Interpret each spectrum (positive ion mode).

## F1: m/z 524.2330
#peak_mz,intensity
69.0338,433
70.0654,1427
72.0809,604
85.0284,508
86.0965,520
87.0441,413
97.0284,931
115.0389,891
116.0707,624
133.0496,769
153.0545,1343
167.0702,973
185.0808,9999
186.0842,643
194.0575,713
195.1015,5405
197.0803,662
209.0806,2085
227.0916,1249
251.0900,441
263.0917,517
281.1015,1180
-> Composition C22H38NO13+; not identified further. Estimated probability 0.99. tR 100 s.
Peak assignments: 69.0338: C4H5O+; 85.0284: C4H5O2+; 87.0441: C4H7O2+; 97.0284: C5H5O2+; 115.0389: C5H7O3+; 133.0496: C5H9O4+; 153.0545: C8H9O3+; 167.0702: C9H11O3+; 185.0808: C9H13O4+; 195.1015: C11H15O3+; 197.0803: C10H13O4+; 209.0806: C11H13O4+; 227.0916: C11H15O5+; 263.0917: C14H15O5+; 281.1015: C14H17O6+

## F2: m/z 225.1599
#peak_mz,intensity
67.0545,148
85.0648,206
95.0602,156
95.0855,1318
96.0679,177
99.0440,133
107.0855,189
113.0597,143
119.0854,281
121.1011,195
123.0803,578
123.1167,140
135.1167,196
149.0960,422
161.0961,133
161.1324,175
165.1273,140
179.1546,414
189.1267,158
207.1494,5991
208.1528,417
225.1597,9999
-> Likely formula C12H20N2O2 ([M+H]+, ion C12H21N2O2+). Estimated probability 0.93. tR 106 s.
Peak assignments: 95.0855: C7H11+; 119.0854: C9H11+; 123.0803: C8H11O+; 149.0960: C10H13O+; 179.1546: C11H19N2+; 207.1494: C12H19N2O+; 225.1597: C12H21N2O2+ (precursor)

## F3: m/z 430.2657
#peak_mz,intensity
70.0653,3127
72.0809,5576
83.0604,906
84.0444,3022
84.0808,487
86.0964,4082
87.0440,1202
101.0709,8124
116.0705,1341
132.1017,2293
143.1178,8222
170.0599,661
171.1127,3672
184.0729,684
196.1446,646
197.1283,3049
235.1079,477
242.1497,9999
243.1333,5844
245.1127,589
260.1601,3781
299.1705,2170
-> Likely formula C19H35N5O6 ([M+H]+, ion C19H36N5O6+). Estimated probability 0.98. tR 110 s.
Peak assignments: 70.0653: C4H8N+; 72.0809: C4H10N+; 83.0604: C4H7N2+; 84.0444: C4H6NO+; 84.0808: C5H10N+; 86.0964: C5H12N+; 87.0440: C4H7O2+; 101.0709: C4H9N2O+; 116.0705: C5H10NO2+; 132.1017: C6H14NO2+; 143.1178: C7H15N2O+; 170.0599: C11H8NO+; 171.1127: C8H15N2O2+; 196.1446: C10H18N3O+; 197.1283: C10H17N2O2+; 235.1079: C12H15N2O3+; 242.1497: C11H20N3O3+; 243.1333: C11H19N2O4+; 245.1127: C10H17N2O5+; 260.1601: C11H22N3O4+; 299.1705: C13H23N4O4+

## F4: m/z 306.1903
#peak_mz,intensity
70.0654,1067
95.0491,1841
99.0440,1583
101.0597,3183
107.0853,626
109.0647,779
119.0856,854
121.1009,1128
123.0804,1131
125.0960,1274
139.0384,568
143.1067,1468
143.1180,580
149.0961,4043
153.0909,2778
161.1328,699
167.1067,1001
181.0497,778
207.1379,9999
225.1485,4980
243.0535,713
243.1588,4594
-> Composition C14H28NO6+; not identified further. Estimated probability 0.97. tR 110 s.
Peak assignments: 95.0491: C6H7O+; 99.0440: C5H7O2+; 101.0597: C5H9O2+; 107.0853: C8H11+; 109.0647: C7H9O+; 119.0856: C9H11+; 121.1009: C9H13+; 123.0804: C8H11O+; 125.0960: C8H13O+; 139.0384: C7H7O3+; 143.1067: C8H15O2+; 149.0961: C10H13O+; 153.0909: C9H13O2+; 161.1328: C12H17+; 167.1067: C10H15O2+; 207.1379: C13H19O2+; 225.1485: C13H21O3+; 243.1588: C13H23O4+

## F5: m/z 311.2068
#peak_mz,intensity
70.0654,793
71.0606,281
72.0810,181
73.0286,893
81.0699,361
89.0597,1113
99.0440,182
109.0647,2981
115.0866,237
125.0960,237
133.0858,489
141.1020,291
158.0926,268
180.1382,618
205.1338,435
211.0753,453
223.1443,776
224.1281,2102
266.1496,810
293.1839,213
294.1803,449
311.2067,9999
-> Ion formula probably C15H27N4O3+. Estimated probability 0.77. tR 112 s.
Peak assignments: 70.0654: C4H8N+; 71.0606: C3H7N2+; 72.0810: C4H10N+; 73.0286: C3H5O2+; 81.0699: C6H9+; 99.0440: C5H7O2+; 109.0647: C7H9O+; 115.0866: C5H11N2O+; 125.0960: C8H13O+; 141.1020: C7H13N2O+; 158.0926: C6H12N3O2+; 180.1382: C11H18NO+; 205.1338: C12H17N2O+; 223.1443: C12H19N2O2+; 224.1281: C12H18NO3+; 266.1496: C13H20N3O3+; 294.1803: C15H24N3O3+; 311.2067: C15H27N4O3+ (precursor)

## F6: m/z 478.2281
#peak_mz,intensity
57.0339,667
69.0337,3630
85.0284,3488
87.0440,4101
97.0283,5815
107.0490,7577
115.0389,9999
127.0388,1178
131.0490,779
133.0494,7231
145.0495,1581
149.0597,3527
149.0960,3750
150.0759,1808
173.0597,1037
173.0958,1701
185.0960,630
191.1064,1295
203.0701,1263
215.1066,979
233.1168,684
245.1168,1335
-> Composition C21H36NO11+; not identified further. Likely class: Fatty Acyls. Estimated probability 1.00. tR 115 s.
Peak assignments: 57.0339: C3H5O+; 69.0337: C4H5O+; 85.0284: C4H5O2+; 87.0440: C4H7O2+; 97.0283: C5H5O2+; 107.0490: C7H7O+; 115.0389: C5H7O3+; 127.0388: C6H7O3+; 131.0490: C9H7O+; 133.0494: C5H9O4+; 145.0495: C6H9O4+; 149.0597: C9H9O2+; 149.0960: C10H13O+; 150.0759: C5H12NO4+; 173.0597: C11H9O2+; 173.0958: C12H13O+; 185.0960: C13H13O+; 191.1064: C12H15O2+; 203.0701: C12H11O3+; 215.1066: C14H15O2+; 233.1168: C14H17O3+; 245.1168: C15H17O3+

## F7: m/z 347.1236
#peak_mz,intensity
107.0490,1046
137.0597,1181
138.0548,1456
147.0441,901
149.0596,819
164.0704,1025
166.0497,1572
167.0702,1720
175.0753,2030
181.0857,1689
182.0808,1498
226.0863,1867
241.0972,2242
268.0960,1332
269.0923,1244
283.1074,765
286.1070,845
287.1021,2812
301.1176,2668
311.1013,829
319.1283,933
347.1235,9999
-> Likely formula C17H18N2O6 ([M+H]+, ion C17H19N2O6+). Estimated probability 0.87. tR 115 s.
Peak assignments: 107.0490: C7H7O+; 137.0597: C8H9O2+; 138.0548: C7H8NO2+; 147.0441: C9H7O2+; 149.0596: C9H9O2+; 164.0704: C9H10NO2+; 166.0497: C8H8NO3+; 167.0702: C9H11O3+; 175.0753: C11H11O2+; 181.0857: C10H13O3+; 182.0808: C9H12NO3+; 226.0863: C14H12NO2+; 241.0972: C14H13N2O2+; 268.0960: C16H14NO3+; 269.0923: C15H13N2O3+; 283.1074: C16H15N2O3+; 286.1070: C16H16NO4+; 287.1021: C15H15N2O4+; 301.1176: C16H17N2O4+; 311.1013: C17H15N2O4+; 319.1283: C16H19N2O5+; 347.1235: C17H19N2O6+ (precursor)
Chance of each structure for C17H18N2O6 [M+H]+: Miraxanthin V, O=C(O)C1=CC(=CC=NCCc2ccc(O)c(O)c2)CC(C(=O)O)N1: 0.11; other: 0.89

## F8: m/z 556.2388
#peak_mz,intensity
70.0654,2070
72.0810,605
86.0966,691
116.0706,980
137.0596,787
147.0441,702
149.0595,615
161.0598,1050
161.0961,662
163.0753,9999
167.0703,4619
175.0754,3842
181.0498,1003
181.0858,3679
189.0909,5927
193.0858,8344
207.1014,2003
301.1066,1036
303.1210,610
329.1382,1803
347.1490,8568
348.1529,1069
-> Composition C26H38NO12+; not identified further. Estimated probability 0.99. tR 117 s.
Peak assignments: 137.0596: C8H9O2+; 147.0441: C9H7O2+; 149.0595: C9H9O2+; 161.0598: C10H9O2+; 161.0961: C11H13O+; 163.0753: C10H11O2+; 167.0703: C9H11O3+; 175.0754: C11H11O2+; 181.0498: C9H9O4+; 181.0858: C10H13O3+; 189.0909: C12H13O2+; 193.0858: C11H13O3+; 207.1014: C12H15O3+; 301.1066: C17H17O5+; 329.1382: C19H21O5+; 347.1490: C19H23O6+

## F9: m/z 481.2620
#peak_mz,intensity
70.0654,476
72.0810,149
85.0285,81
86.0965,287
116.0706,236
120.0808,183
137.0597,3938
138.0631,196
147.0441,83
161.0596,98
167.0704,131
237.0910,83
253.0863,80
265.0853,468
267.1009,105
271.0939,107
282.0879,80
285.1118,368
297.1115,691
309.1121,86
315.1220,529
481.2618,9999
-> Likely formula C21H38N4O7 ([M+Na]+, ion C21H38N4NaO7+). This ion alone may not settle the call. Estimated probability 0.91. tR 118 s.
Peak assignments: 70.0654: C4H8N+; 86.0965: C5H12N+; 116.0706: C5H10NO2+; 120.0808: C8H10N+; 137.0597: C8H9O2+; 481.2618: C21H38N4NaO7+ (precursor)

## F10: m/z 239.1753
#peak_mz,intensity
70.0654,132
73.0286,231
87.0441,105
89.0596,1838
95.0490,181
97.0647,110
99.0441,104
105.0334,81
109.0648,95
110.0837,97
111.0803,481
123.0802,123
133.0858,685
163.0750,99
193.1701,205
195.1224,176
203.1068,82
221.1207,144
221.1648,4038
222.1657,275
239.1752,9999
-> Composition C13H23N2O2+; not identified further. Estimated probability 0.98. tR 119 s.
Peak assignments: 73.0286: C3H5O2+; 95.0490: C6H7O+; 111.0803: C7H11O+; 193.1701: C12H21N2+; 221.1648: C13H21N2O+; 239.1752: C13H23N2O2+ (precursor)

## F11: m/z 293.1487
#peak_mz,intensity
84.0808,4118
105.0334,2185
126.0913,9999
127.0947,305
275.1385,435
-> Likely formula C15H20N2O4 ([M+H]+, ion C15H21N2O4+). Likely class: Benzene and substituted derivatives. Estimated probability 1.00. tR 121 s.
Peak assignments: 84.0808: C5H10N+; 105.0334: C7H5O+; 126.0913: C7H12NO+; 275.1385: C15H19N2O3+
Chance of each structure for C15H20N2O4 [M+H]+: 2-acetamido-6-benzamidohexanoic acid, CC(=O)NC(CCCCNC(=O)c1ccccc1)C(=O)O: 0.25; 6-acetamido-2-benzamidohexanoic acid, CC(=O)NCCCCC(NC(=O)c1ccccc1)C(=O)O (in silico): 0.12; other: 0.63

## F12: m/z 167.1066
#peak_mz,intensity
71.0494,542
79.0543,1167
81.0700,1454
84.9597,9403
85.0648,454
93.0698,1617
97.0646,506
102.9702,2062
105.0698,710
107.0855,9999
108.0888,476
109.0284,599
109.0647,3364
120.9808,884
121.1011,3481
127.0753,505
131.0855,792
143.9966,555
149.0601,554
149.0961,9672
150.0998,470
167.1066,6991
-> Composition C10H15O2+; not identified further. Possibly formed in the source. Estimated probability 1.00. tR 122 s.
Peak assignments: 71.0494: C4H7O+; 79.0543: C6H7+; 81.0700: C6H9+; 85.0648: C5H9O+; 93.0698: C7H9+; 97.0646: C6H9O+; 105.0698: C8H9+; 107.0855: C8H11+; 109.0284: C6H5O2+; 109.0647: C7H9O+; 121.1011: C9H13+; 127.0753: C7H11O2+; 131.0855: C10H11+; 149.0961: C10H13O+; 167.1066: C10H15O2+ (precursor)

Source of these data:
Source given for the study: environmental samples
Instrument: Q Exactive
Preparation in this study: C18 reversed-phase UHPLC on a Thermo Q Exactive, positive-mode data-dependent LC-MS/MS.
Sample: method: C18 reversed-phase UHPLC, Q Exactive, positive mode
Project: EMP 500 Metabolomics
Accession: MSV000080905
